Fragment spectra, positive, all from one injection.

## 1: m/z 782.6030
184.072 10 C5H15NO4P+
264.268 10 C18H34N+
294.316 5
364.261 8
388.260 40
390.277 22
391.319 178 C25H43O3+
392.291 82
393.336 40 C25H45O3+
395.351 87 C25H47O3+
419.348 23 C27H47O3+
514.332 7
599.495 6
602.581 20
620.596 7
641.583 127 C43H77O3+
723.492 11
764.599 19
782.602 999 C45H85NO7P+ precursor
What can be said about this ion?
The ion is C45H85NO7P+. Class: Glycerophospholipids. Confidence 0.99. tR 8.0 min.

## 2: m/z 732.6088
184.073 60 C9H12O4+•
203.180 11 C15H23+
221.188 16 C15H25O+
257.214 24 C18H27N+•
339.287 19 C21H39O3+
340.295 30
341.299 18
393.293 24
394.297 16 C23H40NO4+
407.316 22 C25H43O4+
435.346 118 C27H47O4+
437.361 11 C27H49O4+
477.393 107 C30H53O4+
515.411 10 C33H55O4+
591.560 20
599.502 78 C39H67O4+
627.524 10
697.593 10
714.582 10
715.579 33
715.618 12
732.607 999 C45H82NO6+ precursor
Which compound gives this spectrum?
Precursor ion composition C45H82NO6+; no structure assigned. tR 8.6 min.

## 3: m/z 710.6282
265.252 22
409.329 86 C25H45O4+
411.347 553 C25H47O4+
437.364 802 C27H49O4+
439.379 37 C27H51O4+
465.393 27
549.485 63 C35H65O4+
577.520 855
605.551 60 C39H73O4+
693.605 23
710.631 999 C43H84NO6+ precursor
What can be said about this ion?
The ion is C43H84NO6+. Class: Glycerolipids. Confidence 1.00. tR 9.2 min.

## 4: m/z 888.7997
59.063 21
88.113 975
184.073 108 C9H12O4+•
339.292 67
571.470 50
573.487 35
575.505 319 C37H67O4+
577.518 533 C37H69O4+
589.482 91 C37H65O5+
601.519 303 C39H69O4+
603.534 999 C39H71O4+
615.497 33
629.554 61
703.664 44
853.720 24
871.730 254
What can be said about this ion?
Best ion formula, uncertain: C56H106NO6+. Confidence 0.54. tR 9.9 min.

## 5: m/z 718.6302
184.075 66 C12H10NO+
263.244 21
282.278 999 C18H36NO+
339.285 926
341.304 83 C21H41O3+
343.298 29
389.335 23
399.330 26
417.329 70
417.353 51
577.519 302 C37H69O4+
603.537 499
683.588 132
683.616 28
700.525 72
701.507 33
701.529 23
701.604 254 C45H81O5+ loss of NH3
718.632 481 C45H84NO5+ precursor
What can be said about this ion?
The ion is C45H84NO5+. Class: Glycerolipids. Confidence 0.99. tR 8.8 min.

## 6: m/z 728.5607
121.101 24
135.116 27
247.241 30
265.253 61 C18H33O+
287.273 23
292.300 88 C20H38N+
305.284 84 C21H37O+
308.295 39
338.216 24
339.289 957 C21H39O3+
390.276 999
446.304 25
462.298 224 C23H45NO6P+
464.313 68 C23H47NO6P+
569.528 33
587.539 782 C39H71O3+
710.548 141 C41H77NO6P+ loss of H2O
726.240 51
728.558 723 C41H79NO7P+ precursor
Which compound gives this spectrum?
[M+H]+ of PE O-36:3, C41H78NO7P. Confidence 0.93. tR 7.3 min.

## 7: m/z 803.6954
184.073 183 C5H15NO4P+
185.078 8
661.609 26
662.613 337
803.690 999 C46H96N2O6P+ precursor
Identity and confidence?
sphingomyelin; SM 41:0;O2; C46H95N2O6P; [M+H]+. Sum composition; the individual chains are not resolved. tR 8.4 min.

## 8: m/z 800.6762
262.251 23 C18H32N+
264.267 32 C18H34N+
500.486 19
501.398 18
502.495 27 C34H64NO+
503.410 41 C32H55O4+
529.432 26
533.456 28 C34H61O4+
573.486 76 C37H65O4+
575.501 24 C37H67O4+
575.525 17 C34H71O6+
587.508 30
599.496 36
601.527 19
602.582 26 C40H76NO2+
620.588 38 C44H76O+•
629.554 25
685.609 34 C45H81O4+
782.642 116 C50H86O6+•
782.734 203
783.657 37
800.669 999 C50H90NO6+ precursor
Which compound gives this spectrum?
[M+NH4]+ of TG 47:5, C50H86O6 (rule-based lipid annotation). Only the total of carbons and double bonds is known. tR 9.4 min.

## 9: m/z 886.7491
569.457 34 C37H61O4+
571.472 49 C37H63O4+
573.489 110 C37H65O4+
575.503 13
587.469 25 C37H63O5+
589.483 169 C37H65O5+
591.492 19
595.476 13
597.484 57 C39H65O4+
599.504 135 C39H67O4+
601.522 39
615.498 64 C39H67O5+
701.640 20
823.725 25
833.708 22
841.727 18
851.715 591 C55H95O6+ loss of H2O + NH3
869.722 52 C55H97O7+ loss of NH3
886.746 999 C55H100NO7+ precursor
Identity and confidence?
Best ion formula, uncertain: C55H100NO7+. tR 8.8 min.

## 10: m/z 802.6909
184.074 13
339.290 10
503.407 98 C32H55O4+
505.424 130 C32H57O4+
507.438 14 C32H59O4+
517.427 30 C33H57O4+
522.519 10
529.421 13 C34H57O4+
531.442 46 C34H59O4+
547.472 11 C35H63O4+
559.474 16 C36H63O4+
561.488 31 C36H65O4+
573.488 122 C37H65O4+
575.501 55 C37H67O4+
587.502 76 C38H67O4+
599.508 12
601.520 273 C39H69O4+
661.613 27 C43H81O4+
687.631 19
784.756 16
785.661 49 C50H89O6+ loss of NH3
802.690 999 C50H92NO6+ precursor
Identity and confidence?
triacylglycerol; TG 47:4; C50H88O6; [M+NH4]+. tR 9.6 min.

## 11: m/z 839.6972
184.072 177 C5H15NO4P+
642.625 5
780.610 6
804.669 19
837.039 6
839.695 999 C49H96N2O6P+ precursor
Annotation?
Lipid: SM 44:3;O2 (C49H95N2O6P, [M+H]+). tR 7.8 min.

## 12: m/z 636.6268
250.258 28
252.260 27
264.267 378 C18H34N+
282.283 42
337.271 62 C21H37O3+
339.290 62 C21H39O3+
379.287 44
381.335 185 C24H45O3+
517.462 233
600.584 24
600.601 46
601.517 72
618.615 999 C41H80NO2+ loss of H2O
619.522 57
619.624 22
636.629 545 C41H82NO3+ precursor
What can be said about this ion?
Likely formula C41H81NO3 ([M+H]+, ion C41H82NO3+). Class: Sphingolipids. Confidence 0.97. tR 8.2 min.

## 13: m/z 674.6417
252.269 32 C17H34N+
264.269 135 C18H34N+
280.294 6
282.277 22 C18H36NO+
290.288 13
292.301 44 C20H38N+
309.239 7
410.393 15
452.409 6
638.577 6
638.611 8
644.629 55 C43H82NO2+ loss of CH2O
644.662 7
656.635 228 C44H82NO2+ loss of H2O
672.523 7
674.645 999 C44H84NO3+ precursor
Identity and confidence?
Lipid: Cer 44:3;O2 (C44H83NO3, [M+H]+). Only the total of carbons and double bonds is known. tR 8.3 min.

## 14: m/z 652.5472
81.072 5
239.238 13
245.225 8
263.239 16
265.251 7
285.305 8
313.272 9
353.271 67 C24H35NO+•
355.284 227 C21H39O4+
379.283 207 C23H39O4+
381.299 70 C23H41O4+
383.314 12 C23H43O4+
407.319 56
409.330 43 C25H45O4+
547.475 93 C38H61NO+•
575.501 130 C37H67O4+ loss of C2H7NO2
632.652 12
634.640 139
635.539 15
652.550 999 C39H74NO6+ precursor
Identity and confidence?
The ion is C39H74NO6+. Class: Glycerolipids. Confidence 1.00. tR 8.1 min.

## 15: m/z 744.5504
184.071 128 C9H12O4+•
308.294 999 C20H38NO+
309.294 41
339.287 868 C21H39O3+
423.370 53
603.493 27
603.533 547 C39H71O4+
629.555 207
726.546 117 C41H77NO7P+ loss of H2O
727.524 72 C41H76O8P+ loss of NH3
727.623 64
Which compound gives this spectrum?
The ion is C41H79NO8P+. Class: Glycerophospholipids. Confidence 0.96. tR 9.0 min.

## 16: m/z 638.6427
266.284 39 C18H36N+
284.293 58 C18H38NO+
302.304 21
337.269 42
339.290 179
341.306 66 C21H41O3+
354.371 39 C23H48NO+
602.627 41
603.532 301
620.632 627 C41H82NO2+ loss of H2O
621.295 25
621.524 16
621.555 23
638.642 999 C41H84NO3+ precursor
Identity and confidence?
Likely formula C41H83NO3 ([M+H]+, ion C41H84NO3+). Class: Sphingolipids. Confidence 0.97. tR 8.3 min.

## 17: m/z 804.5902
184.073 7 C5H15NO4P+
294.316 7 C20H40N+
307.299 10 C21H39O+
390.276 7
392.292 125
413.305 249 C27H41O3+
415.321 14
466.328 5
536.315 20 C29H47NO6P+
605.549 12
619.570 10
640.622 5
642.620 8
663.571 93 C45H75O3+
689.642 6
746.605 28
786.581 10
804.598 999
Annotation?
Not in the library, but it fragments like PE O-40:7 offset by +28.0313 = +C2H4. That gives C47H82NO7P ([M+H]+). The link is tentative. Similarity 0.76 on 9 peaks. tR 7.6 min.

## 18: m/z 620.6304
252.270 12
254.284 12 C17H36N+
264.264 18
266.285 155 C18H36N+
284.295 34 C18H38NO+
354.368 64
525.241 7
602.622 230 C41H80NO+ loss of H2O
618.624 7
620.632 999 C41H82NO2+ precursor
What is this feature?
The ion is C41H82NO2+. Class: Sphingolipids. Confidence 1.00. tR 8.9 min.

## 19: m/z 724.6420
265.253 8
313.268 10
325.321 9
339.288 8
409.329 23 C25H45O4+
423.345 318 C26H47O4+
425.358 227
451.379 26 C28H51O4+
465.394 10
479.402 8
523.477 25
537.486 12
551.492 21
605.546 362 C39H73O4+
619.562 16 C40H75O4+
664.456 19
689.625 10
706.713 10
707.620 10
724.648 999 C44H86NO6+ precursor
Best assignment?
Likely formula C44H82O6 ([M+NH4]+, ion C44H86NO6+). Class: Glycerolipids. Confidence 0.96. tR 9.5 min.

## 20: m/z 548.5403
81.073 22
97.100 18 C7H13+
111.111 24
121.101 38 C9H13+
167.075 25
175.143 39
189.160 27
191.189 41
215.178 19 C16H23+
249.255 21 C18H33+
263.237 43 C18H31O+
264.270 165
282.284 33
289.250 45 C20H33O+
289.269 22
381.390 19
419.363 67
449.436 38 C30H57O2+ loss of C6H13N
475.411 54
475.441 104
531.518 407
548.537 999 C36H70NO2+ precursor
Annotation?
Level 3: Cer 18:1;O2/18:0 | C36H71NO3 | [M+H-H2O]+. tR 9.4 min.

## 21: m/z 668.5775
265.254 14
369.300 171 C22H41O4+
381.300 25 C23H41O4+
383.313 50 C23H43O4+
395.315 388 C24H43O4+
397.331 121 C24H45O4+
409.331 57 C25H45O4+
423.346 50 C26H47O4+
549.486 197 C35H65O4+
563.503 128 C36H67O4+
577.517 143 C37H69O4+ loss of C3H9NO2
633.579 11
650.638 69
651.553 14
668.582 999 C40H78NO6+ precursor
What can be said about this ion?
Best ion formula, uncertain: C40H78NO6+. tR 8.7 min.

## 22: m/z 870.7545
237.221 55 C16H29O+
245.227 60 C18H29+
261.221 99 C18H29O+
263.237 134 C18H31O+
311.258 86 C19H35O3+
319.264 49 C21H35O2+
337.274 105 C21H37O3+
525.467 35
571.470 346 C37H63O4+
573.486 878 C37H65O4+
574.494 59
574.870 59
575.055 56
575.497 259
597.487 217 C39H65O4+
599.501 813 C39H67O4+
601.504 373 C38H67NO4+•
617.511 30
835.717 225 C55H95O5+ loss of H2O + NH3
853.725 999 C55H97O6+ loss of NH3
867.978 106
870.752 682 C55H100NO6+ precursor
Best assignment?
The ion is C55H100NO6+. Class: Glycerolipids. Confidence 1.00. tR 10.0 min.

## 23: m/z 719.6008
184.073 947 C5H15NO4P+
185.076 140
479.330 33
577.516 57
578.524 999 C33H73NO4P+
604.539 70 C35H75NO4P+
717.296 31
Annotation?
[M+H]+ of SM 35:0;O2, C40H83N2O6P. Confidence 1.00. tR 7.2 min.

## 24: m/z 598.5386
299.257 192 C18H35O3+
311.250 25
311.267 40
313.274 248 C19H37O3+
325.275 224 C23H35N+•
327.283 53
339.290 286 C21H39O3+
563.503 999 C36H67O4+ loss of H2O + NH3
581.514 96 C36H69O5+ loss of NH3
598.547 375
Identity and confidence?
The ion is C36H72NO5+. Class: Glycerolipids. Confidence 1.00. tR 7.7 min.

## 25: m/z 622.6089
252.269 35
264.269 425 C18H34N+
282.279 55 C18H36NO+
586.596 87
604.602 999 C40H78NO2+ loss of H2O
622.613 559 C40H80NO3+ precursor
What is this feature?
The ion is C40H80NO3+. Class: Sphingolipids. Confidence 1.00. tR 8.0 min.

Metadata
Organism or sample type: Mus musculus
Run details: treatment: high-fat diet; material: sciatic nerve; strain: C57BL/6; time: 24 weeks of age
Title: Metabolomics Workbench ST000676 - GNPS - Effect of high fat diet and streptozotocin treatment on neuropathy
